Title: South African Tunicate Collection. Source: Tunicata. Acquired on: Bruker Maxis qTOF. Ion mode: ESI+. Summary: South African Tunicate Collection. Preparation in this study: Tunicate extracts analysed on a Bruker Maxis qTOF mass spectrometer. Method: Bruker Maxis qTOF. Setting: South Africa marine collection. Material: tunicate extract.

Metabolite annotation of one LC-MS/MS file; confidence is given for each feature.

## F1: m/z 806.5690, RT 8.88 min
* (168.078, 9) C5H15NO3P+
* (184.073, 100) C5H15NO4P+
* (188.115, 6)
* (333.169, 6)
* (352.277, 7)
* (479.274, 6) C23H44O8P+
* (491.285, 5)
* (495.277, 4)
* (497.315, 4)
* (498.349, 4)
* (504.325, 4) C29H47NO4P+
* (516.323, 6) C30H47NO4P+
* (519.289, 4) C29H44O6P+
* (558.500, 5)
* (619.583, 5) C44H75O+
* (620.565, 8) C39H74NO4+
* (624.497, 4)
* (646.471, 6)
* (802.469, 4)
* (804.440, 4)
* (804.610, 4)
* (806.563, 20) C46H81NO8P+ precursor
ID: Lipid: PC 38:6 (C46H80NO8P, [M+H]+).

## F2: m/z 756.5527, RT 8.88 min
* (119.095, 7)
* (184.074, 100) C5H15NO4P+
* (185.077, 13)
* (193.156, 13)
* (222.095, 7)
* (263.093, 7) C14H15O5+
* (288.227, 8)
* (337.099, 9)
* (404.167, 7)
* (445.323, 8)
* (463.300, 7)
* (471.319, 7)
* (560.460, 10)
* (578.476, 7)
* (579.479, 9)
* (596.501, 8)
* (596.850, 7)
* (678.145, 7)
* (738.537, 7)
* (740.524, 8) C41H75NO8P+ loss of CH4
* (752.562, 8)
* (756.547, 41) C42H79NO8P+ precursor
ID: Lipid: PC 34:3 (C42H78NO8P, [M+H]+).

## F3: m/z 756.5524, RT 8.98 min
* (115.056, 7) C9H7+
* (124.999, 8) C2H6O4P+
* (184.074, 100) C5H15NO4P+
* (185.076, 12)
* (237.219, 5)
* (239.226, 6)
* (289.217, 9) C19H29O2+
* (356.279, 8) C20H38NO4+
* (359.242, 6)
* (385.247, 6)
* (415.335, 6)
* (427.248, 11) C19H40O8P+
* (555.333, 7)
* (560.460, 9)
* (561.483, 7)
* (562.465, 5)
* (578.491, 5)
* (613.548, 8)
* (655.768, 7)
* (718.531, 7)
* (753.603, 5)
* (756.548, 39) C42H79NO8P+ precursor
ID: Lipid: PC 34:3 (C42H78NO8P, [M+H]+). Only the total of carbons and double bonds is known.

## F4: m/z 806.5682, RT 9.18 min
* (125.000, 6) C2H6O4P+
* (184.074, 100) C5H15NO4P+
* (185.076, 7)
* (619.578, 4)
* (806.569, 30) C46H81NO8P+ precursor
ID: phosphatidylcholine; PC 38:6; C46H80NO8P; [M+H]+. Only the total of carbons and double bonds is known.

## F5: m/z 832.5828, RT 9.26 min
* (125.002, 9)
* (184.074, 100) C5H15NO4P+
* (185.080, 18)
* (186.076, 6)
* (279.157, 6)
* (307.114, 7) C23H15O+
* (347.182, 6)
* (379.276, 4)
* (386.304, 5)
* (421.258, 4)
* (483.345, 7)
* (532.285, 4) C29H43NO6P+
* (535.326, 4)
* (554.249, 5)
* (628.589, 7) C38H78NO5+
* (646.498, 5) C39H69NO4P+
* (708.056, 6)
* (814.507, 5)
* (829.439, 7)
* (829.623, 6)
* (830.559, 16)
* (832.584, 37) C48H83NO8P+ precursor
ID: Fragments are those of a phosphatidylcholine. Mass fits PC 40:7, C48H82NO8P, as [M+H]+. Only the total of carbons and double bonds is known.

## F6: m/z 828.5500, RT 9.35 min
* (115.951, 7)
* (124.998, 11)
* (146.983, 13) C4H4O4P+
* (184.074, 100) C5H15NO4P+
* (185.079, 10)
* (195.187, 6)
* (277.186, 6)
* (429.254, 8) C26H38O3P+
* (463.298, 5) C27H44O4P+
* (522.338, 4) C29H49NO5P+
* (541.347, 5) C33H50O4P+
* (577.513, 4)
* (591.401, 7)
* (645.493, 7) C43H65O4+
* (646.470, 5)
* (670.626, 6)
* (798.387, 6)
* (824.578, 5)
* (825.572, 5)
* (826.542, 8)
* (826.596, 15)
* (828.548, 24) C48H79NO8P+ precursor
ID: C48H79NO8P+; most likely C48H78NO8P as [M+H]+. No structure assigned. (p = 1.00)

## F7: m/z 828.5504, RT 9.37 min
* (125.003, 7)
* (146.985, 6) C4H4O4P+
* (147.016, 5)
* (147.081, 5) C10H11O+
* (184.074, 100) C5H15NO4P+
* (185.077, 11)
* (186.071, 4)
* (302.251, 5) C20H32NO+
* (339.282, 3)
* (365.145, 3)
* (458.705, 5)
* (546.337, 4)
* (575.485, 5)
* (623.500, 6)
* (645.480, 10)
* (646.568, 3)
* (795.608, 6)
* (807.567, 6)
* (824.564, 4)
* (825.562, 3)
* (826.571, 10)
* (828.554, 27) C48H79NO8P+ precursor
ID: C48H79NO8P+; most likely C48H78NO8P as [M+H]+. No structure assigned. (p = 0.92)

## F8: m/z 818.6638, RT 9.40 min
* (133.099, 10)
* (184.073, 100) C5H15NO4P+
* (185.078, 18)
* (268.263, 6) C17H34NO+
* (282.282, 7)
* (300.288, 11) C18H38NO2+
* (392.194, 6)
* (443.257, 7)
* (444.306, 7)
* (458.301, 6)
* (504.325, 17)
* (506.398, 6) C27H57NO5P+
* (515.334, 8)
* (638.599, 8)
* (656.620, 25) C40H82NO5+
* (657.619, 7) C44H81O3+
* (714.091, 7)
* (806.166, 6)
* (806.583, 8)
* (814.563, 7)
* (814.639, 6)
* (816.577, 13)
ID: Fragments are those of a phosphatidylcholine. Mass fits PC 38:0, C46H92NO8P, as [M+H]+.

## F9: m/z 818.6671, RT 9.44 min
* (133.104, 9)
* (138.059, 6)
* (184.074, 100) C5H15NO4P+
* (185.075, 8)
* (196.075, 8) C13H10NO+
* (264.268, 9) C18H34N+
* (265.261, 6)
* (282.277, 20)
* (300.289, 11) C18H38NO2+
* (356.241, 6) C19H34NO5+
* (405.212, 6)
* (504.327, 18)
* (590.487, 7) C33H69NO5P+
* (637.513, 11) C35H74O7P+
* (638.602, 7)
* (656.618, 34) C40H82NO5+
* (657.620, 6)
* (707.310, 6)
* (804.510, 7)
* (811.998, 6)
* (816.528, 8)
* (816.582, 6)
ID: Level 3: PC 38:0 | C46H92NO8P | [M+H]+.

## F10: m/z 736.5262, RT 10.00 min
* (159.117, 5) C12H15+
* (166.131, 6)
* (168.078, 24) C5H15NO3P+
* (179.180, 5) C13H23+
* (184.074, 100) C5H15NO4P+
* (207.068, 6)
* (310.173, 6)
* (313.680, 7)
* (325.267, 7)
* (337.110, 7)
* (359.258, 9) C23H35O3+
* (378.277, 5)
* (480.331, 5)
* (595.512, 8) C40H67O3+
* (597.515, 9)
* (600.504, 7)
* (641.384, 5)
* (676.520, 5)
* (707.532, 5)
* (733.465, 5)
* (734.564, 7)
* (736.519, 21)
ID: Ion formula probably C42H75NO7P+. (p = 0.75)

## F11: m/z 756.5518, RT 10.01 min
* (94.068, 7)
* (135.115, 4)
* (149.095, 5)
* (177.057, 5)
* (184.073, 100) C5H15NO4P+
* (185.079, 14)
* (287.198, 5)
* (333.166, 5)
* (423.180, 4)
* (446.482, 5)
* (479.311, 5) C24H48O7P+
* (515.402, 5)
* (544.364, 6)
* (588.493, 5)
* (726.547, 4)
* (752.515, 4)
* (752.556, 5)
* (752.601, 6)
* (753.596, 5)
* (753.720, 6)
* (754.495, 7)
* (756.552, 31) C42H79NO8P+ precursor
ID: phosphatidylcholine; PC 34:3; C42H78NO8P; [M+H]+.

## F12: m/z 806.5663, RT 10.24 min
* (125.000, 4)
* (184.074, 100) C5H15NO4P+
* (185.078, 7)
* (804.571, 5)
* (806.567, 29) C46H81NO8P+ precursor
ID: Lipid: PC 38:6 (C46H80NO8P, [M+H]+). Sum composition; the individual chains are not resolved.

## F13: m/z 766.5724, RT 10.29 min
* (125.001, 4)
* (146.979, 3)
* (168.078, 15) C5H15NO3P+
* (184.074, 100) C5H15NO4P+
* (185.081, 10) C9H13O4+
* (359.257, 3)
* (477.315, 8) C28H46O4P+
* (478.326, 5)
* (580.510, 3)
* (592.325, 3)
* (625.521, 7)
* (643.413, 4)
* (731.586, 4)
* (763.451, 9)
* (763.520, 5)
* (763.598, 3)
* (764.481, 7)
* (764.561, 11)
* (766.567, 37) C44H81NO7P+ precursor
ID: Composition C44H81NO7P+; not identified further. (p = 0.98)

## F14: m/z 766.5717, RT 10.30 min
* (125.005, 4)
* (168.079, 16) C5H15NO3P+
* (184.073, 100) C5H15NO4P+
* (185.077, 6)
* (323.109, 3)
* (477.317, 5) C28H46O4P+
* (478.319, 3)
* (763.459, 5)
* (763.616, 4)
* (764.468, 6)
* (764.561, 6)
* (764.640, 6)
* (766.571, 29) C44H81NO7P+ precursor
ID: Level 3: PC O-36:5 | C44H80NO7P | [M+H]+.

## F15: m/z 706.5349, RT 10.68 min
* (125.002, 5)
* (168.073, 4)
* (184.074, 100) C5H15NO4P+
* (185.077, 10)
* (224.068, 6) C7H15NO5P+
* (311.262, 5)
* (312.281, 5)
* (337.101, 5)
* (449.104, 4)
* (460.315, 5)
* (563.501, 5)
* (563.542, 5) C37H71O3+
* (593.330, 5)
* (660.447, 8)
* (687.468, 5)
* (688.499, 10)
* (703.449, 8)
* (703.514, 6)
* (704.419, 8)
* (704.498, 8)
* (704.564, 9)
* (706.533, 47) C38H77NO8P+ precursor
ID: phosphatidylcholine; PC 30:0; C38H76NO8P; [M+H]+. Only the total of carbons and double bonds is known.

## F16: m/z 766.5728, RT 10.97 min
* (168.076, 13)
* (184.074, 100) C5H15NO4P+
* (185.078, 7)
* (272.159, 5)
* (300.158, 6)
* (301.155, 6) C15H26O4P+
* (305.150, 7) C14H26O5P+
* (317.215, 8)
* (318.174, 11)
* (337.096, 5)
* (343.200, 6)
* (346.165, 8)
* (364.179, 7)
* (420.235, 12)
* (421.255, 6)
* (422.262, 6)
* (477.318, 10) C28H46O4P+
* (500.402, 5)
* (705.525, 5) C42H74O6P+ loss of C2H7NO
* (764.534, 7)
* (764.628, 5)
* (766.569, 56) C44H81NO7P+ precursor
ID: Lipid: PC O-36:5 (C44H80NO7P, [M+H]+).

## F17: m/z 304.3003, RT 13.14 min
* (91.053, 5) C7H7+
* (172.114, 4)
* (212.238, 24) C14H30N+ loss of C7H8
* (213.240, 4)
* (259.132, 5)
* (284.023, 3)
* (304.302, 100) C21H38N+ precursor
ID: Benzododecinium, CCCCCCCCCCCC[N+](C)(C)Cc1ccccc1 or a close isomer (C21H38N, [M]+). Class: Benzene and substituted derivatives. (p = 0.92).
Possible structures for C21H38N [M]+ (probability): 0.92 Benzododecinium, CCCCCCCCCCCC[N+](C)(C)Cc1ccccc1; 0.08 other

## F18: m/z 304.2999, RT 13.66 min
* (91.052, 7)
* (135.128, 4)
* (199.939, 4)
* (212.238, 15) C14H30N+ loss of C7H8
* (213.247, 3)
* (304.302, 100) C21H38N+ precursor
ID: Composition C21H38N+; not identified further. Class: Benzene and substituted derivatives. (p = 1.00)

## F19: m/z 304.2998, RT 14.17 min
* (91.055, 4) C7H7+
* (102.107, 3)
* (212.238, 16) C14H30N+ loss of C7H8
* (213.243, 2)
* (304.302, 100) C21H38N+ precursor
ID: Benzododecinium, CCCCCCCCCCCC[N+](C)(C)Cc1ccccc1 or a close isomer (C21H38N, [M]+). Class: Benzene and substituted derivatives. (p = 0.96).
Possible structures for C21H38N [M]+ (probability): 0.96 Benzododecinium, CCCCCCCCCCCC[N+](C)(C)Cc1ccccc1; 0.04 other
